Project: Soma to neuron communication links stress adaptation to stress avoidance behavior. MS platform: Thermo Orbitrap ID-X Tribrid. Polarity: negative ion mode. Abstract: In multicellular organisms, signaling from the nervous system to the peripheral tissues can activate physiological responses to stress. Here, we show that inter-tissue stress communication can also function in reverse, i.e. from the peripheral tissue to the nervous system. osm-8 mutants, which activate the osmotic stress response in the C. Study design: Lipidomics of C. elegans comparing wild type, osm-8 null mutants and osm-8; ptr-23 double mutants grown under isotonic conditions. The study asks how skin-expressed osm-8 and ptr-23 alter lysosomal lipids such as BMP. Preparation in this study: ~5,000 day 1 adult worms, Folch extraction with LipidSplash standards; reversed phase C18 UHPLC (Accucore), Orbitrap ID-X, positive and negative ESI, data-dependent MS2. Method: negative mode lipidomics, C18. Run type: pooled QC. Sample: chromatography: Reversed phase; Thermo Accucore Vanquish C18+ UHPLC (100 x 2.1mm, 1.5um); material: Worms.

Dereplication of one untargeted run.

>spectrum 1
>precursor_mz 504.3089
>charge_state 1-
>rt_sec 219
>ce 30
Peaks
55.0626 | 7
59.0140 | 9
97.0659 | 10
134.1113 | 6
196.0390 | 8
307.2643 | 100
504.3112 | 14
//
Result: Level 3: LPE 20:2 | C25H48NO7P | [M-H]-. The chain is known only by its carbons and double bonds.
Peak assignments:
- 504.3112 C25H47NO7P- precursor
- 307.2643 C20H35O2- loss of C5H12NO5P
- 97.0659 C6H9O-
- 59.0140 C2H3O2-

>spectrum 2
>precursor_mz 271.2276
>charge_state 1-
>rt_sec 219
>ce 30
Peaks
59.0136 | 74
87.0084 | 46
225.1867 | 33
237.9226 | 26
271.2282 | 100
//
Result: Composition C16H31O3-; not identified further.
Peak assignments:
- 271.2282 C16H31O3- precursor
- 225.1867 C14H25O2- loss of C2H6O
- 87.0084 C3H3O3- loss of C13H28
- 59.0136 C2H3O2-

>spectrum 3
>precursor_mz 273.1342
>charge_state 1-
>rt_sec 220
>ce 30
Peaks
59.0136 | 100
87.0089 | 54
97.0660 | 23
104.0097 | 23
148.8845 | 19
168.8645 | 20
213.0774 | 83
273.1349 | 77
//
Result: Composition C13H21O6-; not identified further.
Peak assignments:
- 273.1349 C13H21O6- precursor
- 213.0774 C10H13O5- loss of C3H8O
- 97.0660 C6H9O- loss of C7H12O5
- 87.0089 C3H3O3- loss of C10H18O3
- 59.0136 C2H3O2-

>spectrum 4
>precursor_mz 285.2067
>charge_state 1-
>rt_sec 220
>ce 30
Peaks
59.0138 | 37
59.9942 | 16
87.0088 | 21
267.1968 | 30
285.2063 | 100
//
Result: Composition C16H29O4-; not identified further.
Peak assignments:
- 285.2063 C16H29O4- precursor
- 267.1968 C16H27O3- loss of H2O
- 87.0088 C3H3O3- loss of C13H26O
- 59.0138 C2H3O2-

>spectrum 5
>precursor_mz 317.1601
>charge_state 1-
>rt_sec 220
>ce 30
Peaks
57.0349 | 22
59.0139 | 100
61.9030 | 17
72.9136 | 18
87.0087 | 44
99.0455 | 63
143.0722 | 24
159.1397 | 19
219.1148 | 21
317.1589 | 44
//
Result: Composition C15H25O7-; not identified further.
Peak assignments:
- 317.1589 C15H25O7- precursor
- 159.1397 C9H19O2- loss of C6H6O5
- 143.0722 C7H11O3- loss of C8H14O4
- 99.0455 C5H7O2-
- 87.0087 C3H3O3-
- 59.0139 C2H3O2-
- 57.0349 C3H5O-

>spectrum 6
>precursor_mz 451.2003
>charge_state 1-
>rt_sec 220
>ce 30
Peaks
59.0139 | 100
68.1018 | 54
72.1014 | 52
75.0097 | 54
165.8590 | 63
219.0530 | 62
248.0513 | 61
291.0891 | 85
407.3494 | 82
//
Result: Unassigned.

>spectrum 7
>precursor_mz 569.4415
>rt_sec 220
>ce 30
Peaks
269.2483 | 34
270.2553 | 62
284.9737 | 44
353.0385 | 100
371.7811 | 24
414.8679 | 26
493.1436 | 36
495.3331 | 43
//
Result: No annotation.

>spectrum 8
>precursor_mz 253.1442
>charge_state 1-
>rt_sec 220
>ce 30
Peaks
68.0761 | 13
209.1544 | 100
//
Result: Ion C14H21O4-, likely [M-H]- of C14H22O4; structure open.
Peak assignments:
- 209.1544 C13H21O2- loss of CO2

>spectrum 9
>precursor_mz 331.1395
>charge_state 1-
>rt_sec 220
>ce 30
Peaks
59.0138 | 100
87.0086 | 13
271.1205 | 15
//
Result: Composition C15H23O8-; not identified further.
Peak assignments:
- 87.0086 C3H3O3-
- 59.0138 C2H3O2-

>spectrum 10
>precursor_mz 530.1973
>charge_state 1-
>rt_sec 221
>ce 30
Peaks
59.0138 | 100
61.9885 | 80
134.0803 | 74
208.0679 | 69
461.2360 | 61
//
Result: No confident match or formula.

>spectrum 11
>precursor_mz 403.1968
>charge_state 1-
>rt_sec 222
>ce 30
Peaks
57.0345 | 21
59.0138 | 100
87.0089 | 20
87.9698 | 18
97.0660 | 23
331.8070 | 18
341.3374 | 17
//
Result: Composition C19H31O9-; not identified further.
Peak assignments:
- 97.0660 C6H9O-
- 87.0089 C3H3O3-
- 59.0138 C2H3O2-
- 57.0345 C3H5O-

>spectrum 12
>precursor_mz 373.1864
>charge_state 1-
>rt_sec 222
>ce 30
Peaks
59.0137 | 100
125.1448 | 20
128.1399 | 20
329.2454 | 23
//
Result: Composition C18H29O8-; not identified further.
Peak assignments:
- 59.0137 C2H3O2-

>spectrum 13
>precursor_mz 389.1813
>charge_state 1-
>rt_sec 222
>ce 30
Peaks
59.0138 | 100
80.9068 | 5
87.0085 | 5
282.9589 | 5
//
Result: Composition C18H29O9-; not identified further.
Peak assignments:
- 87.0085 C3H3O3-
- 59.0138 C2H3O2-

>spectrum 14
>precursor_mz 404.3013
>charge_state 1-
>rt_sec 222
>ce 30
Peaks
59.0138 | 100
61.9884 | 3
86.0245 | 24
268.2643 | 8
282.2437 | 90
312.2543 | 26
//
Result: Composition C21H42NO6-; not identified further. This ion alone may not settle the call.
Peak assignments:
- 312.2543 C18H34NO3- loss of C3H8O3
- 282.2437 C17H32NO2- loss of C4H10O4
- 268.2643 C17H34NO- loss of C4H8O5
- 86.0245 C3H4NO2-
- 59.0138 C2H3O2-

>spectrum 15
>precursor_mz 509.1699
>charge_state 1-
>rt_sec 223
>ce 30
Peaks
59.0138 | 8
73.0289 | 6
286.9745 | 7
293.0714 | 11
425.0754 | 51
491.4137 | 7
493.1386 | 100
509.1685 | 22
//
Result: No confident match or formula.

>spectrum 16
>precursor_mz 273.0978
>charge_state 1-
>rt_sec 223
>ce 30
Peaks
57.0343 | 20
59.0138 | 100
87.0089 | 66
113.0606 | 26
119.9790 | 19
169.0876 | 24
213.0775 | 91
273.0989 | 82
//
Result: Composition C12H17O7-; not identified further.
Peak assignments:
- 273.0989 C12H17O7- precursor
- 213.0775 C10H13O5- loss of C2H4O2
- 169.0876 C9H13O3- loss of C3H4O4
- 113.0606 C6H9O2- loss of C6H8O5
- 87.0089 C3H3O3- loss of C9H14O4
- 59.0138 C2H3O2-
- 57.0343 C3H5O-

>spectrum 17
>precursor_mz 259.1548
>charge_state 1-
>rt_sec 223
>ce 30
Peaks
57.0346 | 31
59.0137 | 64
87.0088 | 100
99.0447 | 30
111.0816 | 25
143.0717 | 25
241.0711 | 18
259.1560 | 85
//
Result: Composition C13H23O5-; not identified further.
Peak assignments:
- 259.1560 C13H23O5- precursor
- 143.0717 C7H11O3- loss of C6H12O2
- 111.0816 C7H11O- loss of C6H12O4
- 99.0447 C5H7O2- loss of C8H16O3
- 87.0088 C3H3O3- loss of C10H20O2
- 59.0137 C2H3O2-
- 57.0346 C3H5O-

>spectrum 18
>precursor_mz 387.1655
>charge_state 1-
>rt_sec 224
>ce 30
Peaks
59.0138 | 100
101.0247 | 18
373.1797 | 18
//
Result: Composition C18H27O9-; not identified further.
Peak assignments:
- 101.0247 C4H5O3-
- 59.0138 C2H3O2-

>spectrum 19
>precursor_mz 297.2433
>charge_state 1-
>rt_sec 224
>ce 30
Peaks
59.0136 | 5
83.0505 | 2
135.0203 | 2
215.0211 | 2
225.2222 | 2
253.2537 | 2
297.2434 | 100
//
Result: Composition C18H33O3-; not identified further.
Peak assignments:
- 297.2434 C18H33O3- precursor
- 253.2537 C17H33O- loss of CO2
- 225.2222 C15H29O- loss of C3H4O2
- 83.0505 C5H7O-
- 59.0136 C2H3O2-

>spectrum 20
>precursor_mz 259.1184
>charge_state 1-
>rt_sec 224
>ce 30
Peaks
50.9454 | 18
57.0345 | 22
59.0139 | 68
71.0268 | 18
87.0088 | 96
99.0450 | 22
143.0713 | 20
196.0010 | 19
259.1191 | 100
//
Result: Composition C12H19O6-; not identified further.
Peak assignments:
- 259.1191 C12H19O6- precursor
- 143.0713 C7H11O3- loss of C5H8O3
- 99.0450 C5H7O2- loss of C7H12O4
- 87.0088 C3H3O3- loss of C9H16O3
- 59.0139 C2H3O2-
- 57.0345 C3H5O-

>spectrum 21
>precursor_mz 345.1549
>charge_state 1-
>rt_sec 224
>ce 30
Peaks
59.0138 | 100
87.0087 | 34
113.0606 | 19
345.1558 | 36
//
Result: Composition C16H25O8-; not identified further.
Peak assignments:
- 345.1558 C16H25O8- precursor
- 113.0606 C6H9O2-
- 87.0087 C3H3O3-
- 59.0138 C2H3O2-

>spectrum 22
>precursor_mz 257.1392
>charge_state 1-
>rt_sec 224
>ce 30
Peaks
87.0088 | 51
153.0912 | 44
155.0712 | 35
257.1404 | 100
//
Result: Composition C13H21O5-; not identified further.
Peak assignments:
- 257.1404 C13H21O5- precursor
- 155.0712 C8H11O3- loss of C5H10O2
- 153.0912 C9H13O2- loss of C4H8O3
- 87.0088 C3H3O3- loss of C10H18O2

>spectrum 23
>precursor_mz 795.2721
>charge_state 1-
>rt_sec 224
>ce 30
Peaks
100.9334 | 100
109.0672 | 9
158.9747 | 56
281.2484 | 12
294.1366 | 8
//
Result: Not annotated.

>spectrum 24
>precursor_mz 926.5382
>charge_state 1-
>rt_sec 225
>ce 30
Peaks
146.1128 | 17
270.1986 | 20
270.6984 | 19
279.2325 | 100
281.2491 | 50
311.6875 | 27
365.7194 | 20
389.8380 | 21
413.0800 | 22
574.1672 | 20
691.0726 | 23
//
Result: No annotation.

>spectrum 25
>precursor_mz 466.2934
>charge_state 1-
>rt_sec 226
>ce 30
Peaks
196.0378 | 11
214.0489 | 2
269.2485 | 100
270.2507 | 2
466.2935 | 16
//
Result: lysophosphatidylethanolamine; LPE 17:0; C22H46NO7P; [M-H]-. The spectrum gives chain length, not branching or attachment site.
Peak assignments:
- 466.2935 C22H45NO7P- precursor
- 269.2485 C17H33O2- loss of C5H12NO5P
- 196.0378 C5H11NO5P-

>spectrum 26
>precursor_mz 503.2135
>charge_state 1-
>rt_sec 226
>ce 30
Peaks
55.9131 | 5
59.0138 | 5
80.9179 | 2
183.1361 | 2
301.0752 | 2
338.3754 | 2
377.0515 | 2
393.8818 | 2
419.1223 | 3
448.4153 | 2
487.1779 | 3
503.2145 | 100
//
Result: No confident match or formula.

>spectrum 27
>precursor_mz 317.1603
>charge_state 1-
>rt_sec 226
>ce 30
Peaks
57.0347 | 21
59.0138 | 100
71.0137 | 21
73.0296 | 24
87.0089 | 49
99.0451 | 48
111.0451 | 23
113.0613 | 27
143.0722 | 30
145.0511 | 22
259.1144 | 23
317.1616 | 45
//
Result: Composition C15H25O7-; not identified further.
Peak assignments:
- 317.1616 C15H25O7- precursor
- 145.0511 C6H9O4- loss of C9H16O3
- 143.0722 C7H11O3- loss of C8H14O4
- 113.0613 C6H9O2-
- 111.0451 C6H7O2-
- 99.0451 C5H7O2-
- 87.0089 C3H3O3-
- 73.0296 C3H5O2-
- 71.0137 C3H3O2-
- 59.0138 C2H3O2-
- 57.0347 C3H5O-

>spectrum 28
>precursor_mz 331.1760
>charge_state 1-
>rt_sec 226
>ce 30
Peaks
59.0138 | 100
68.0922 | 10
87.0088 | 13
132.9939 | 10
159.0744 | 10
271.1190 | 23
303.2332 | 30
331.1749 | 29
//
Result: Composition C16H27O7-; not identified further.
Peak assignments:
- 331.1749 C16H27O7- precursor
- 271.1190 C13H19O6- loss of C3H8O
- 87.0088 C3H3O3-
- 59.0138 C2H3O2-

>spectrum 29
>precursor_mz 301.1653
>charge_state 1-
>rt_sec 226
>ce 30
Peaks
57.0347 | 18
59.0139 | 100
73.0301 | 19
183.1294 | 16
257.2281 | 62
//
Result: Composition C15H25O6-; not identified further.
Peak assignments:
- 73.0301 C3H5O2-
- 59.0139 C2H3O2-
- 57.0347 C3H5O-

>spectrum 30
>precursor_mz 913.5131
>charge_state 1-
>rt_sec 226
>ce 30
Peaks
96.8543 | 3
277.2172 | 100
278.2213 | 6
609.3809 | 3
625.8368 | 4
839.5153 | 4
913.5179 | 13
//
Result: No confident match or formula.

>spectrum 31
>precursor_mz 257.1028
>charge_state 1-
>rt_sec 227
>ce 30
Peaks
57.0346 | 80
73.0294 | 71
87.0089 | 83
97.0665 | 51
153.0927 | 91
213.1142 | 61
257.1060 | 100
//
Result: Composition C12H17O6-; not identified further.
Peak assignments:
- 257.1060 C12H17O6- precursor
- 153.0927 C9H13O2- loss of C3H4O4
- 97.0665 C6H9O- loss of C6H8O5
- 87.0089 C3H3O3- loss of C9H14O3
- 73.0294 C3H5O2- loss of C9H12O4
- 57.0346 C3H5O-

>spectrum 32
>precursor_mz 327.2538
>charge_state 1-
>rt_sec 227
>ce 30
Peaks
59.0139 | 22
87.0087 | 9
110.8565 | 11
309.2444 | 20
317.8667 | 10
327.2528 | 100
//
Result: Composition C19H35O4-; not identified further.
Peak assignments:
- 327.2528 C19H35O4- precursor
- 309.2444 C19H33O3- loss of H2O
- 87.0087 C3H3O3-
- 59.0139 C2H3O2-

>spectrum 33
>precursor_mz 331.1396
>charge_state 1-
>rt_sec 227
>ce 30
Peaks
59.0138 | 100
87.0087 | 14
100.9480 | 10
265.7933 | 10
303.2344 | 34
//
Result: Composition C15H23O8-; not identified further.
Peak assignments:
- 87.0087 C3H3O3-
- 59.0138 C2H3O2-
